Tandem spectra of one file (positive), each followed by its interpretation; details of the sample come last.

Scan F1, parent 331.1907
81.0700=19 "C6H9+"
93.0699=20 "C7H9+"
107.0855=22 "C8H11+"
109.0647=17 "C7H9O+"
119.0855=18 "C9H11+"
145.1011=18 "C11H13+"
149.0596=17 "C9H9O2+"
151.0753=25 "C9H11O2+"
177.0547=20 "C10H9O3+"
191.0701=27 "C11H11O3+"
235.1317=18
271.1694=18 "C18H23O2+ (C2H4O2 lost)"
313.1798=31 "C20H25O3+ (H2O lost)"
331.1900=100 "precursor"
Interpretation: Ion formula C20H27O4+; adduct and structure open. Confidence 0.99. Observed at 573 s.

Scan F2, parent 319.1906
83.0857=100 "C6H11+"
95.0492=49 "C6H7O+"
107.0856=62 "C8H11+"
109.0648=62 "C7H9O+"
111.0804=41 "C7H11O+"
125.0961=40 "C8H13O+"
137.0597=58 "C8H9O2+"
153.0910=48 "C9H13O2+"
165.0547=67 "C9H9O3+"
167.0704=38 "C9H11O3+"
248.1405=44 "C15H20O3+•"
277.1434=78 "C16H21O4+ (C3H6 lost)"
301.1799=56 "C19H25O3+ (H2O lost)"
319.1902=83 "precursor"
Interpretation: Ion formula C19H27O4+; adduct and structure open. Confidence 0.99. Observed at 575 s.

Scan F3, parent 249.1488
83.0129=6
119.0855=12 "C9H11+"
121.1011=7
133.1012=20 "C10H13+"
161.0964=6 "C11H13O+ (C4H8O2 lost)"
161.1325=100 "C12H17+ (C3H4O3 lost)"
171.1168=12 "C13H15+ (C2H6O3 lost)"
174.1039=6
175.0754=7
189.1273=69 "C13H17O+ (C2H4O2 lost)"
202.0988=5
217.1224=15
219.1015=9
249.1485=58 "precursor"
Interpretation: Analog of Arglabin (C=C1C(=O)OC2C1CCC1(C)OC13CC=C(C)C23); mass difference +2.0157, +H2. (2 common, 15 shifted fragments) So [M+H]+ of C15H20O3. Treat the relationship as a lead only. Observed at 577 s.

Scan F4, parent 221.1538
85.0285=2 "C4H5O2+"
119.0855=5 "C9H11+"
121.1011=2 "C9H13+"
133.1011=12 "C10H13+ (C4H8O2 lost)"
135.1166=2 "C10H15+ (C4H6O2 lost)"
145.1010=2 "C11H13+ (C3H8O2 lost)"
151.0753=8 "C9H11O2+ (C5H10 lost)"
161.1324=38 "C12H17+ (C2H4O2 lost)"
165.0910=2 "C10H13O2+ (C4H8 lost)"
175.1480=2 "C13H19+ (CH2O2 lost)"
179.1429=5 "C12H19O+ (C2H2O lost)"
185.1323=2 "C14H17+ (2 H2O lost)"
203.1429=3 "C14H19O+ (H2O lost)"
221.1535=100 "precursor"
Interpretation: Ion formula C14H21O2+; adduct and structure open. Confidence 1.00. Observed at 578 s.

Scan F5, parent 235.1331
105.0698=11 "C8H9+"
107.0856=15 "C8H11+"
109.1012=13 "C8H13+"
119.0855=18 "C9H11+"
133.1010=16 "C10H13+"
147.1167=28 "C11H15+ (C3H4O3 lost)"
161.0596=20 "C10H9O2+ (C4H10O lost)"
161.0961=14 "C11H13O+ (C3H6O2 lost)"
175.1117=44 "C12H15O+ (C2H4O2 lost)"
189.1272=13 "C13H17O+ (CH2O2 lost)"
203.1065=11 "C13H15O2+ (CH4O lost)"
217.1224=21 "C14H17O2+ (H2O lost)"
217.1582=12
235.1327=100 "precursor"
Interpretation: Ion formula C14H19O3+; adduct and structure open. Confidence 1.00. Observed at 580 s.

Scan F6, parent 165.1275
81.0700=8 "C6H9+ (C5H8O lost)"
95.0491=45 "C6H7O+ (C5H10 lost)"
95.0855=16 "C7H11+ (C4H6O lost)"
105.0698=17 "C8H9+ (C3H8O lost)"
107.0855=38 "C8H11+ (C3H6O lost)"
109.0648=17 "C7H9O+ (C4H8 lost)"
109.1012=6 "C8H13+ (C3H4O lost)"
119.0855=12 "C9H11+ (C2H6O lost)"
121.1011=9 "C9H13+ (C2H4O lost)"
123.0803=7 "C8H11O+ (C3H6 lost)"
123.1167=7 "C9H15+ (C2H2O lost)"
147.1167=23 "C11H15+ (H2O lost)"
148.0869=5
165.1272=100 "precursor"
Interpretation: Ion formula C11H17O+; adduct and structure open. Confidence 1.00. Observed at 580 s.

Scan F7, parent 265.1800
95.0491=22 "C6H7O+"
95.0855=18 "C7H11+"
145.1012=19 "C11H13+"
149.0597=52 "C9H9O2+"
149.0961=21 "C10H13O+"
165.1273=100 "C11H17O+"
187.1117=17 "C13H15O+ (C3H10O2 lost)"
205.1223=64 "C13H17O2+ (C3H8O lost)"
205.1587=17 "C14H21O+ (C2H4O2 lost)"
207.1379=83 "C13H19O2+ (C3H6O lost)"
233.1173=68
233.1537=67 "C15H21O2+ (CH4O lost)"
247.1692=21 "C16H23O2+ (H2O lost)"
265.1798=76 "precursor"
Interpretation: Ion formula C16H25O3+; adduct and structure open. Confidence 1.00. Observed at 581 s.

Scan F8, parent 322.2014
103.0540=1
120.0807=100 "C8H10N+"
121.0647=2
131.0491=1
163.0752=2
180.1017=30 "C10H14NO2+"
262.1800=17 "C16H24NO2+ (C2H4O2 lost)"
322.2021=2 "precursor"
Interpretation: C18H28NO4+; most likely C18H27NO4 as [M+H]+. No structure assigned. Likely class: Carboxylic acids and derivatives. Confidence 0.99. Observed at 585 s.
Chance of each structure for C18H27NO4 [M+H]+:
CCCCCC(O)CC(=O)NC(Cc1ccccc1)C(=O)OC (in silico) 11%
something else 89%

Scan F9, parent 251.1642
81.0700=5 "C6H9+"
93.0699=5 "C7H9+"
95.0855=6 "C7H11+"
109.1012=6 "C8H13+"
121.1010=5 "C9H13+"
139.0389=11 "C7H7O3+"
191.1430=5 "C13H19O+ (C2H4O2 lost)"
195.1014=68 "C11H15O3+ (C4H8 lost)"
209.1171=9 "C12H17O3+ (C3H6 lost)"
209.1530=5 "C13H21O2+ (C2H2O lost)"
210.1569=24
219.1379=7 "C14H19O2+ (CH4O lost)"
233.1514=6
251.1644=100 "precursor"
Interpretation: C15H23O3+; most likely C15H22O3 as [M+H]+. No structure assigned. Confidence 0.94. Observed at 585 s.

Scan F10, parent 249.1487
85.0648=35 "C5H9O+"
113.0232=9 "C5H5O3+"
121.1010=19 "C9H13+"
135.0803=8 "C9H11O+"
137.1323=6 "C10H17+"
149.0596=8 "C9H9O2+"
175.0752=9 "C11H11O2+ (C4H10O lost)"
175.1115=6 "C12H15O+ (C3H6O2 lost)"
179.0701=45 "C10H11O3+ (C5H10 lost)"
189.1271=9 "C13H17O+ (C2H4O2 lost)"
193.0857=7 "C11H13O3+ (C4H8 lost)"
213.1272=8 "C15H17O+ (2 H2O lost)"
231.1379=100 "C15H19O2+ (H2O lost)"
249.1484=87 "precursor"
Interpretation: C15H21O3+; most likely C15H20O3 as [M+H]+. No structure assigned. Confidence 0.89. Observed at 586 s.

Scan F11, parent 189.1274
81.0337=4 "C5H5O+"
105.0698=9 "C8H9+ (C5H8O lost)"
119.0855=12 "C9H11+ (C4H6O lost)"
131.0854=5 "C10H11+ (C3H6O lost)"
133.1011=5 "C10H13+ (C3H4O lost)"
143.0855=7 "C11H11+ (C2H6O lost)"
145.1012=11 "C11H13+ (C2H4O lost)"
147.0804=6 "C10H11O+ (C3H6 lost)"
147.1167=14 "C11H15+ (C2H2O lost)"
156.0934=17 "C12H12+•"
159.1169=4 "C12H15+ (CH2O lost)"
171.1167=29 "C13H15+ (H2O lost)"
174.1038=6 "C12H14O+•"
189.1273=100 "precursor"
Interpretation: Ion formula C13H17O+; adduct and structure open. Confidence 1.00. Observed at 588 s.

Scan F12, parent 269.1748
95.0854=5 "C7H11+"
109.1011=16 "C8H13+"
135.0803=11 "C9H11O+"
137.0959=9 "C9H13O+"
139.0752=11 "C8H11O2+"
149.1324=12 "C11H17+"
151.1480=11 "C11H19+"
167.1429=8 "C11H19O+"
175.1481=5 "C13H19+ (C2H6O4 lost)"
191.1429=7 "C13H19O+ (C2H6O3 lost)"
193.1585=9 "C13H21O+ (C2H4O3 lost)"
195.1377=100 "C12H19O2+ (C3H6O2 lost)"
237.1484=5 "C14H21O3+ (CH4O lost)"
269.1749=15 "precursor"
Interpretation: C15H25O4+; most likely C15H24O4 as [M+H]+. No structure assigned. Confidence 0.91. Observed at 590 s.

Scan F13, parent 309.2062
83.0856=19 "C6H11+"
115.0389=100 "C5H7O3+"
133.1011=31 "C10H13+"
137.0596=37 "C8H9O2+"
153.0546=16 "C8H9O3+"
165.0546=42 "C9H9O3+"
175.1116=27 "C12H15O+"
179.1065=33 "C11H15O2+"
193.1222=97 "C12H17O2+"
197.0807=17 "C10H13O4+"
221.1172=66 "C13H17O3+ (C5H12O lost)"
249.1849=24 "C16H25O2+ (C2H4O2 lost)"
253.1433=33 "C14H21O4+ (C4H8 lost)"
281.2110=58 "C17H29O3+ (CO lost)"
Interpretation: Ion formula C18H29O4+; adduct and structure open. Confidence 1.00. Observed at 592 s.

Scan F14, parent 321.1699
95.0855=7 "C7H11+"
97.0284=7 "C5H5O2+"
109.1012=7 "C8H13+"
191.1429=15 "C13H19O+"
205.0859=20 "C12H13O3+"
219.1380=29 "C14H19O2+"
229.1224=50 "C15H17O2+ (C3H8O3 lost)"
233.0808=39 "C13H13O4+ (C5H12O lost)"
247.0963=7 "C14H15O4+ (C4H10O lost)"
247.1329=8 "C15H19O3+ (C3H6O2 lost)"
261.1485=41 "C16H21O3+ (C2H4O2 lost)"
289.1436=26 "C17H21O4+ (CH4O lost)"
289.1796=11
321.1696=100 "precursor"
Interpretation: C18H25O5+; most likely C18H24O5 as [M+H]+. No structure assigned. Confidence 0.87. Observed at 595 s.

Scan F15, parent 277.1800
105.0698=28 "C8H9+"
107.0855=10 "C8H11+"
119.0855=44 "C9H11+"
133.1011=100 "C10H13+"
145.1011=12 "C11H13+"
149.0961=14 "C10H13O+"
157.1012=15 "C12H13+"
159.1168=28 "C12H15+"
161.0960=63 "C11H13O+"
185.1323=31 "C14H17+ (C3H8O3 lost)"
193.1222=14 "C12H17O2+ (C5H8O lost)"
199.1480=13 "C15H19+ (C2H6O3 lost)"
203.1430=19 "C14H19O+ (C3H6O2 lost)"
277.1801=14 "precursor"
Interpretation: Ion formula C17H25O3+; adduct and structure open. Confidence 1.00. Observed at 596 s.

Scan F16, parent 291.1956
107.0855=5 "C8H11+"
109.0284=4
109.0648=6 "C7H9O+"
113.0597=4
121.1011=4 "C9H13+"
123.0804=8 "C8H11O+"
127.0753=4
135.0803=11 "C9H11O+"
151.0753=6 "C9H11O2+"
191.1429=100 "C13H19O+"
215.1429=4
233.1537=5 "C15H21O2+ (C3H6O lost)"
273.1848=5 "C18H25O2+ (H2O lost)"
291.1953=24 "precursor"
Interpretation: Ion formula C18H27O3+; adduct and structure open. Confidence 1.00. Observed at 596 s.

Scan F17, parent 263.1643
81.0700=16 "C6H9+"
93.0699=17 "C7H9+"
95.0855=17 "C7H11+"
109.0648=17 "C7H9O+"
119.0855=25 "C9H11+"
121.1011=20 "C9H13+"
123.0803=16 "C8H11O+"
133.0648=15 "C9H9O+"
133.1011=30 "C10H13+"
147.1167=29 "C11H15+"
161.0961=16 "C11H13O+"
175.1480=57 "C13H19+ (C3H4O3 lost)"
203.1430=60 "C14H19O+ (C2H4O2 lost)"
263.1642=100 "precursor"
Interpretation: Ion formula C16H23O3+; adduct and structure open. Confidence 1.00. Observed at 597 s.

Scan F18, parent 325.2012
81.0700=16 "C6H9+"
95.0855=16 "C7H11+"
107.0855=14 "C8H11+"
109.1012=13 "C8H13+"
119.0855=11 "C9H11+"
121.1011=14 "C9H13+"
149.0961=13 "C10H13O+"
159.0806=12 "C11H11O+"
173.0959=15 "C12H13O+"
191.1067=15 "C12H15O2+"
201.0909=15
247.1691=19 "C16H23O2+ (C2H6O3 lost)"
275.1641=100 "C17H23O3+ (CH6O2 lost)"
293.1751=37 "C17H25O4+ (CH4O lost)"
Interpretation: Ion formula C18H29O5+; adduct and structure open. Confidence 1.00. Observed at 598 s.

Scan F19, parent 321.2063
81.0700=14 "C6H9+"
85.0649=15 "C5H9O+"
95.0854=15 "C7H11+"
97.0284=22 "C5H5O2+"
107.0855=15 "C8H11+"
109.0648=15 "C7H9O+"
109.1011=15 "C8H13+"
121.1011=14 "C9H13+"
191.1429=41 "C13H19O+"
219.1380=79 "C14H19O2+"
233.1534=21 "C15H21O2+ (C4H8O2 lost)"
289.1801=24 "C18H25O3+ (CH4O lost)"
303.1956=20 "C19H27O3+ (H2O lost)"
321.2062=100 "precursor"
Interpretation: C19H29O4+; most likely C19H28O4 as [M+H]+. No structure assigned. Confidence 0.71. Observed at 598 s.

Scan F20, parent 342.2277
149.0960=38 "C10H13O+"
165.0909=9 "C10H13O2+"
191.1064=21
201.1635=18 "C15H21+"
215.1429=9 "C15H19O+"
219.1015=11
229.1586=51 "C16H21O+"
247.1692=35 "C16H23O2+ (C2H9NO3 lost)"
257.1534=25 "C17H21O2+ (CH11NO3 lost)"
275.1640=97 "C17H23O3+ (CH9NO2 lost)"
279.1953=100 "C17H27O3+ (CH5NO2 lost)"
293.1745=57 "C17H25O4+ (CH7NO lost)"
311.1850=28 "C17H27O5+ (CH5N lost)"
325.2008=46 "C18H29O5+ (NH3 lost)"
Interpretation: C18H32NO5+; most likely C18H28O5 as [M+NH4]+. No structure assigned. Confidence 0.99. Observed at 602 s.

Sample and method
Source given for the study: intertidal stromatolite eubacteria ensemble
Mass spectrometer: Q Exactive
Study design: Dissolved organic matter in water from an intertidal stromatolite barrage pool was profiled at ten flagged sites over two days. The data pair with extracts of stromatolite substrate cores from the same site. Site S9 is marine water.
Sample: method: C18 reverse phase, positive ESI, Q Exactive; setting: marine water; site: S9; material: pool water (dissolved organic matter)
Project: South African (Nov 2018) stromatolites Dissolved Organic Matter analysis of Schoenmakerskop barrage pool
